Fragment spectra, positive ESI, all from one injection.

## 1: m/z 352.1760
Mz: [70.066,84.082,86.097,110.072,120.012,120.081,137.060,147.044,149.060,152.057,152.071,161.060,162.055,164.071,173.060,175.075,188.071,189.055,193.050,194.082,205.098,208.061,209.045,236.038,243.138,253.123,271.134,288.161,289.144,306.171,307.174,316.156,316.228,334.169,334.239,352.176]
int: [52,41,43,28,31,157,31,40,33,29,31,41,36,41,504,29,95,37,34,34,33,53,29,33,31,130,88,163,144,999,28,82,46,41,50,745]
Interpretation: C18H26NO6+; most likely C18H25NO6 as [M+H]+. No structure assigned. Confidence 0.85. Elutes at 10.1 min.
Fragment ions: 70.066: C4H8N+ | 84.082: C5H10N+ | 86.097: C5H12N+ | 120.081: C8H10N+ | 161.060: C10H9O2+ (C8H17NO4 lost) | 164.071: C9H10NO2+ (C9H16O4 lost) | 173.060: C11H9O2+ (C7H17NO4 lost) | 188.071: C11H10NO2+ (C7H16O4 lost) | 208.061: C10H10NO4+ (C8H16O2 lost) | 253.123: C17H17O2+ (CH9NO4 lost) | 271.134: C17H19O3+ (CH7NO3 lost) | 288.161: C17H22NO3+ (CH2O2 + H2O lost) | 289.144: C17H21O4+ (CH5NO2 lost) | 306.171: C17H24NO4+ (CH2O2 lost) | 316.156: C18H22NO4+ (2 H2O lost) | 352.176: C18H26NO6+ precursor

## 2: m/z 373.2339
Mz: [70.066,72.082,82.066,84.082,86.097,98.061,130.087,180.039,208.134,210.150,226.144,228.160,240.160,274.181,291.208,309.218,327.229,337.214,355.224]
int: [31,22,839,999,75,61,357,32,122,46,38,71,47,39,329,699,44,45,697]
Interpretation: C18H33N2O6+; most likely C18H32N2O6 as [M+H]+. No structure assigned. Confidence 0.94. Elutes at 10.1 min.
Fragment ions: 82.066: C5H8N+ | 84.082: C5H10N+ | 86.097: C5H12N+ | 98.061: C5H8NO+ | 130.087: C6H12NO2+ | 208.134: C12H18NO2+ (C6H15NO4 lost) | 210.150: C12H20NO2+ (C6H13NO4 lost) | 228.160: C12H22NO3+ (C6H11NO3 lost) | 240.160: C13H22NO3+ (C5H11NO3 lost) | 291.208: C17H27N2O2+ (CH6O4 lost) | 309.218: C17H29N2O3+ (CH2O2 + H2O lost) | 327.229: C17H31N2O4+ (CH2O2 lost) | 337.214: C18H29N2O4+ (2 H2O lost) | 355.224: C18H31N2O5+ (H2O lost)

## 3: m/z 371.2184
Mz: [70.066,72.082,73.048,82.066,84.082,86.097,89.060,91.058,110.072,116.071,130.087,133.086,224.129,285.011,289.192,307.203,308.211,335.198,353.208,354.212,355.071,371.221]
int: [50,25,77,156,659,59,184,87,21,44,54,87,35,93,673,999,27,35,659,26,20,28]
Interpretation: Ion formula probably C18H31N2O6+. Confidence 0.77. Elutes at 10.1 min.
Fragment ions: 70.066: C4H8N+ | 82.066: C5H8N+ | 84.082: C5H10N+ | 86.097: C5H12N+ | 89.060: C4H9O2+ | 116.071: C5H10NO2+ | 130.087: C6H12NO2+ | 133.086: C6H13O3+ | 289.192: C17H25N2O2+ (CH6O4 lost) | 307.203: C17H27N2O3+ (CH2O2 + H2O lost) | 353.208: C18H29N2O5+ (H2O lost) | 371.221: C18H31N2O6+ precursor

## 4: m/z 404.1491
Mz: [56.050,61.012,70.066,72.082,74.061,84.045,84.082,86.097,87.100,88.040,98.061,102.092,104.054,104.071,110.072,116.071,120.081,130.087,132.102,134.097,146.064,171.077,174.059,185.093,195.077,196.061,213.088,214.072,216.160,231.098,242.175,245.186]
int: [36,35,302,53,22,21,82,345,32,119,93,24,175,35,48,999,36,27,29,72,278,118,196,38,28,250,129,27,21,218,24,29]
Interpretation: C16H26N3O7S+; most likely C16H25N3O7S as [M+H]+. No structure assigned. Class: Carboxylic acids and derivatives. Confidence 0.99. Elutes at 10.1 min.
Possible structures for C16H25N3O7S [M+H]+ (probability): CSCCC(NC(C)=O)C(=O)NC(CC(=O)O)C(=O)N1CCCC1C(=O)O (in silico), p=22% | other, p=78%
Fragment ions: 70.066: C4H8N+ | 72.082: C4H10N+ | 84.082: C5H10N+ | 86.097: C5H12N+ | 88.040: C3H6NO2+ | 98.061: C5H8NO+ | 104.054: C4H10NS+ | 110.072: C5H8N3+ | 116.071: C5H10NO2+ | 134.097: C9H12N+ | 146.064: C6H12NOS+ | 171.077: C7H11N2O3+ | 174.059: C7H12NO2S+ | 196.061: C9H10NO4+ | 213.088: C9H13N2O4+ (C7H13NO3S lost) | 231.098: C9H15N2O5+ (C7H11NO2S lost)

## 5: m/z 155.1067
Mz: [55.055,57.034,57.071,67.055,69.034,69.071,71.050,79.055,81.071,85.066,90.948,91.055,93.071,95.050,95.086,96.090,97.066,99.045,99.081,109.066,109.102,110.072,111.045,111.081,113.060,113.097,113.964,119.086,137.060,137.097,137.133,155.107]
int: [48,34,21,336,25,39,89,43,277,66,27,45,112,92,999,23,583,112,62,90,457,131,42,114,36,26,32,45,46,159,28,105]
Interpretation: C9H15O2+; most likely C9H14O2 as [M+H]+. No structure assigned. Confidence 0.81. Elutes at 10.1 min.
Possible structures for C9H14O2 [M+H]+ (probability): 5-pent-1-enyloxolan-2-one, CCCC=CC1CCC(=O)O1, p=21% | other, p=79%
Fragment ions: 55.055: C4H7+ (C5H8O2 lost) | 67.055: C5H7+ (C4H8O2 lost) | 71.050: C4H7O+ (C5H8O lost) | 79.055: C6H7+ (C3H8O2 lost) | 81.071: C6H9+ (C3H6O2 lost) | 85.066: C5H9O+ (C4H6O lost) | 91.055: C7H7+ (C2H8O2 lost) | 93.071: C7H9+ (C2H6O2 lost) | 95.050: C6H7O+ (C3H8O lost) | 95.086: C7H11+ (C2H4O2 lost) | 97.066: C6H9O+ (C3H6O lost) | 99.045: C5H7O2+ (C4H8 lost) | 99.081: C6H11O+ (C3H4O lost) | 109.066: C7H9O+ (C2H6O lost) | 109.102: C8H13+ (CH2O2 lost) | 111.045: C6H7O2+ (C3H8 lost) | 111.081: C7H11O+ (C2H4O lost) | 119.086: C9H11+ (2 H2O lost) | 137.097: C9H13O+ (H2O lost) | 155.107: C9H15O2+ precursor

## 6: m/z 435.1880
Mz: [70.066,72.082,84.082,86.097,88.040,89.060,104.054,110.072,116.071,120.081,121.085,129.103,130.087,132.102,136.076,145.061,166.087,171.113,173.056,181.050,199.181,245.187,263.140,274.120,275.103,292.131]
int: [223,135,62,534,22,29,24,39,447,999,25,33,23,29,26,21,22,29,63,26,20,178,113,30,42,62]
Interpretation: C20H27N4O7+; most likely C20H26N4O7 as [M+H]+. No structure assigned. Confidence 0.98. Elutes at 10.1 min.
Possible structures for C20H26N4O7 [M+H]+ (probability): NC(CC(=O)O)C(=O)NCC(=O)NC(Cc1ccccc1)C(=O)N1CCCC1C(=O)O (in silico), p=18% | other, p=82%
Fragment ions: 70.066: C4H8N+ | 72.082: C4H10N+ | 84.082: C5H10N+ | 86.097: C5H12N+ | 116.071: C5H10NO2+ | 120.081: C8H10N+ | 173.056: C6H9N2O4+ | 263.140: C14H19N2O3+ (C6H8N2O4 lost) | 275.103: C14H15N2O4+ (C6H12N2O3 lost) | 292.131: C14H18N3O4+ (C6H9NO3 lost)

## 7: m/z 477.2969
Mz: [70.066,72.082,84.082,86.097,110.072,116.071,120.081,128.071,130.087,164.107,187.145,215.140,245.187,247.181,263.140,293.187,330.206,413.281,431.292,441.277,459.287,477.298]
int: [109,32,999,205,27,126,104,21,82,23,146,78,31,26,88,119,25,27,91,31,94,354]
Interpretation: The ion is C26H41N2O6+. Confidence 0.99. Elutes at 10.2 min.
Possible structures (probability): CCCCCC(O)C=CC1=C(CC=CCCCC(=O)O)C(C)(O)N(CCCCC(N)C(=O)O)C1=O as [M+H-H2O]+, p=8% | CCCCCC(=O)C=CC1=C(CC=CCCCC(=O)O)C(C)N(CCCCC(N)C(=O)O)C1=O as [M+H]+ (in silico), p=4% | other, p=88%
Fragment ions: 70.066: C4H8N+ | 84.082: C5H10N+ | 86.097: C5H12N+ | 116.071: C5H10NO2+ | 120.081: C8H10N+ | 130.087: C6H12NO2+ | 187.145: C9H19N2O2+ | 215.140: C10H19N2O3+ | 263.140: C14H19N2O3+ | 293.187: C16H25N2O3+ (C10H16O3 lost) | 431.292: C25H39N2O4+ (CH2O2 lost) | 459.287: C26H39N2O5+ (H2O lost) | 477.298: C26H41N2O6+ precursor

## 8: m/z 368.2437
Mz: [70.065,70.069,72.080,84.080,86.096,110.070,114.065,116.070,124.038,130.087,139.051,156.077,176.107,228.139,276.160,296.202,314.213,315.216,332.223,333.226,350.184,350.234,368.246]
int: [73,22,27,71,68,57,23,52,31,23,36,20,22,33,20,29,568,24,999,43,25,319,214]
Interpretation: C20H34NO5+; most likely C20H33NO5 as [M+H]+. No structure assigned. Confidence 0.95. Elutes at 10.1 min.
Fragment ions: 70.065: C4H8N+ | 314.213: C20H28NO2+ (3 H2O lost) | 332.223: C20H30NO3+ (2 H2O lost) | 350.234: C20H32NO4+ (H2O lost) | 368.246: C20H34NO5+ precursor

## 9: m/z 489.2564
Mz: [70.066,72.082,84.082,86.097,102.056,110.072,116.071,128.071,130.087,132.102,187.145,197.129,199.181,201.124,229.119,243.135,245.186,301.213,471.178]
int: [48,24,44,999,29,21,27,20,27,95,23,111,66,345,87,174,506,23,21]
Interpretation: The ion is C21H37N4O9+. Confidence 1.00. Elutes at 10.1 min.
Fragment ions: 70.066: C4H8N+ | 84.082: C5H10N+ | 86.097: C5H12N+ | 132.102: C6H14NO2+ | 197.129: C10H17N2O2+ | 199.181: C11H23N2O+ | 201.124: C9H17N2O3+ | 229.119: C10H17N2O4+ | 243.135: C11H19N2O4+ | 245.186: C12H25N2O3+

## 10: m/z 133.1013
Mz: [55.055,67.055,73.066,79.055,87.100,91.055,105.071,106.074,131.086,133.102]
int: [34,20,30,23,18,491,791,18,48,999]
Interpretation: The ion is C10H13+. Confidence 1.00. Elutes at 10.1 min.
Fragment ions: 55.055: C4H7+ (C6H6 lost) | 91.055: C7H7+ (C3H6 lost) | 105.071: C8H9+ (C2H4 lost) | 133.102: C10H13+ precursor

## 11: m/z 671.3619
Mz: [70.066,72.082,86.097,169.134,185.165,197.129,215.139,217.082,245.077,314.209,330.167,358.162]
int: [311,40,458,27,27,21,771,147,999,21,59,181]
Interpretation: The ion is C30H51N6O11+. Class: Polypeptides. Confidence 0.96. Elutes at 10.0 min.
Fragment ions: 70.066: C4H8N+ | 72.082: C4H10N+ | 86.097: C5H12N+ | 215.139: C10H19N2O3+ | 217.082: C8H13N2O5+ | 245.077: C9H13N2O6+ | 330.167: C14H24N3O6+

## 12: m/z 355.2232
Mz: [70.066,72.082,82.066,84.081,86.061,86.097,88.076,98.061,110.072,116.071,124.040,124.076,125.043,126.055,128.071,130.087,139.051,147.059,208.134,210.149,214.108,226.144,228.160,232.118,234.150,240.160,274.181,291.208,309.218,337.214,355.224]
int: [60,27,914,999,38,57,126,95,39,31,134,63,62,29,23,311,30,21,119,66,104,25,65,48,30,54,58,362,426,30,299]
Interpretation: The ion is C18H31N2O5+. Another ion of the same compound would help confirm this. Confidence 0.92. Elutes at 10.1 min.
Fragment ions: 70.066: C4H8N+ | 82.066: C5H8N+ | 84.081: C5H10N+ | 86.097: C5H12N+ | 88.076: C4H10NO+ | 98.061: C5H8NO+ | 124.040: C6H6NO2+ | 124.076: C7H10NO+ | 130.087: C6H12NO2+ | 208.134: C12H18NO2+ (C6H13NO3 lost) | 210.149: C12H20NO2+ (C6H11NO3 lost) | 214.108: C10H16NO4+ (C8H15NO lost) | 228.160: C12H22NO3+ (C6H9NO2 lost) | 232.118: C10H18NO5+ (C8H13N lost) | 240.160: C13H22NO3+ (C5H9NO2 lost) | 274.181: C17H24NO2+ (CH7NO3 lost) | 291.208: C17H27N2O2+ (CH2O2 + H2O lost) | 309.218: C17H29N2O3+ (CH2O2 lost) | 355.224: C18H31N2O5+ precursor

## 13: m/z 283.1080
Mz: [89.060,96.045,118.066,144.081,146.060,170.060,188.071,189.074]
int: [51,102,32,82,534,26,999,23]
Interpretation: The ion is C16H15N2O3+. Confidence 0.94. Elutes at 10.1 min.
Possible structures for C16H15N2O3 [M]+ (probability): O=C(O)C(Cc1c[nH]c2ccccc12)[n+]1cccc(O)c1 (in silico), p=23% | other, p=77%
Fragment ions: 96.045: C5H6NO+ (C11H9NO2 lost) | 144.081: C10H10N+ (C6H5NO3 lost) | 146.060: C9H8NO+ (C7H7NO2 lost) | 188.071: C11H10NO2+ (C5H5NO lost)

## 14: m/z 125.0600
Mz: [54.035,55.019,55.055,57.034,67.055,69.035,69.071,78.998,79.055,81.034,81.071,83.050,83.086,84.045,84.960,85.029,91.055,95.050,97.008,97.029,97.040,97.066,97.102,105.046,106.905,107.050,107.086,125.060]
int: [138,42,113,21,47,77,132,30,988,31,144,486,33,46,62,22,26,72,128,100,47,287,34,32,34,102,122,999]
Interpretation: The ion is C7H9O2+. Confidence 1.00. Elutes at 10.2 min.
Fragment ions: 55.019: C3H3O+ (C4H6O lost) | 55.055: C4H7+ (C3H2O2 lost) | 67.055: C5H7+ (C2H2O2 lost) | 69.035: C4H5O+ (C3H4O lost) | 69.071: C5H9+ (C2O2 lost) | 79.055: C6H7+ (CH2O2 lost) | 81.071: C6H9+ (CO2 lost) | 83.050: C5H7O+ (C2H2O lost) | 95.050: C6H7O+ (CH2O lost) | 97.029: C5H5O2+ (C2H4 lost) | 97.066: C6H9O+ (CO lost) | 107.050: C7H7O+ (H2O lost) | 125.060: C7H9O2+ precursor

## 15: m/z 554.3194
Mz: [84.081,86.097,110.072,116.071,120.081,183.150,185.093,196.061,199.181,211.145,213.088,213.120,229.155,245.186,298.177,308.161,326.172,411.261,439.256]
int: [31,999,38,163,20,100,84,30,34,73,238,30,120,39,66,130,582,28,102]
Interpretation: C26H44N5O8+; most likely C26H43N5O8 as [M+H]+. No structure assigned. Class: Polypeptides. Confidence 0.99. Elutes at 10.1 min.
Fragment ions: 86.097: C5H12N+ | 116.071: C5H10NO2+ | 183.150: C10H19N2O+ | 185.093: C8H13N2O3+ | 211.145: C11H19N2O2+ | 213.088: C9H13N2O4+ | 229.155: C11H21N2O3+ | 298.177: C14H24N3O4+ | 308.161: C15H22N3O4+ | 326.172: C15H24N3O5+ | 439.256: C21H35N4O6+ (C5H9NO2 lost)

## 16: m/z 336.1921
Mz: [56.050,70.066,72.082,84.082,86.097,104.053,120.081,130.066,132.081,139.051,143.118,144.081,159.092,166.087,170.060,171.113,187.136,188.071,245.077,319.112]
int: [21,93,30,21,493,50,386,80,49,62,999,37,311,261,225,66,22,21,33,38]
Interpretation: C17H26N3O4+; most likely C17H25N3O4 as [M+H]+. No structure assigned. Confidence 0.97. Elutes at 10.0 min.
Fragment ions: 70.066: C4H8N+ | 86.097: C5H12N+ | 120.081: C8H10N+ | 130.066: C9H8N+ | 132.081: C9H10N+ | 139.051: C6H7N2O2+ (C11H19NO2 lost) | 143.118: C7H15N2O+ (C10H11NO3 lost) | 159.092: C10H11N2+ (C7H15NO4 lost) | 166.087: C9H12NO2+ (C8H14N2O2 lost) | 170.060: C11H8NO+ (C6H18N2O3 lost) | 171.113: C8H15N2O2+ (C9H11NO2 lost)

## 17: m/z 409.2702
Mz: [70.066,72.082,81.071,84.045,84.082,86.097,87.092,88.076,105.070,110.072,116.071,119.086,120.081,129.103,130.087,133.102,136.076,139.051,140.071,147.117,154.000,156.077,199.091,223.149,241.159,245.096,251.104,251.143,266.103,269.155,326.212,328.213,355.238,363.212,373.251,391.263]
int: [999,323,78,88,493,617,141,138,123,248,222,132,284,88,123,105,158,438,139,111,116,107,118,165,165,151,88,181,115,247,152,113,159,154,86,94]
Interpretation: The ion is C22H37N2O5+. Another ion of the same compound would help confirm this. Confidence 0.90. Elutes at 10.1 min.
Fragment ions: 70.066: C4H8N+ | 72.082: C4H10N+ | 81.071: C6H9+ | 84.045: C4H6NO+ | 84.082: C5H10N+ | 86.097: C5H12N+ | 87.092: C4H11N2+ | 88.076: C4H10NO+ | 105.070: C8H9+ | 116.071: C5H10NO2+ | 119.086: C9H11+ | 120.081: C8H10N+ | 129.103: C6H13N2O+ | 130.087: C6H12NO2+ | 133.102: C10H13+ | 136.076: C8H10NO+ | 139.051: C6H7N2O2+ | 140.071: C7H10NO2+ | 147.117: C11H15+ | 223.149: C17H19+ (C5H18N2O5 lost) | 251.104: C12H15N2O4+ (C10H22O lost) | 266.103: C13H16NO5+ (C9H21N lost) | 326.212: C21H28NO2+ (CH9NO3 lost) | 328.213: C17H30NO5+ (C5H7N lost) | 373.251: C22H33N2O3+ (2 H2O lost) | 391.263: C22H35N2O4+ (H2O lost)

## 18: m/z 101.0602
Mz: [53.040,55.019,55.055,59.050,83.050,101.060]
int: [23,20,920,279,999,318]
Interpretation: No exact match. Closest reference: a known compound, Cc1cc(O)c(C)o1 ([M+H]+ 113.0597), shifted by -12.0000 (-C). So [M+H]+ of C5H8O2. Treat the relationship as a lead only. Elutes at 10.2 min.
Fragment ions: 53.040: C4H5+ (CH4O2 lost) | 55.019: C3H3O+ (C2H6O lost) | 55.055: C4H7+ (CH2O2 lost) | 59.050: C3H7O+ (C2H2O lost) | 83.050: C5H7O+ (H2O lost) | 101.060: C5H9O2+ precursor

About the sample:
Species: Mus musculus
Acquired on: Q-Exactive
Study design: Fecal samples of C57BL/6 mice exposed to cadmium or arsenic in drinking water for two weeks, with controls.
This injection: method: nanoLC Q-Exactive positive DDA; strain: C57BL/6; material: feces; medium: drinking water; time: 2 weeks exposure
Title: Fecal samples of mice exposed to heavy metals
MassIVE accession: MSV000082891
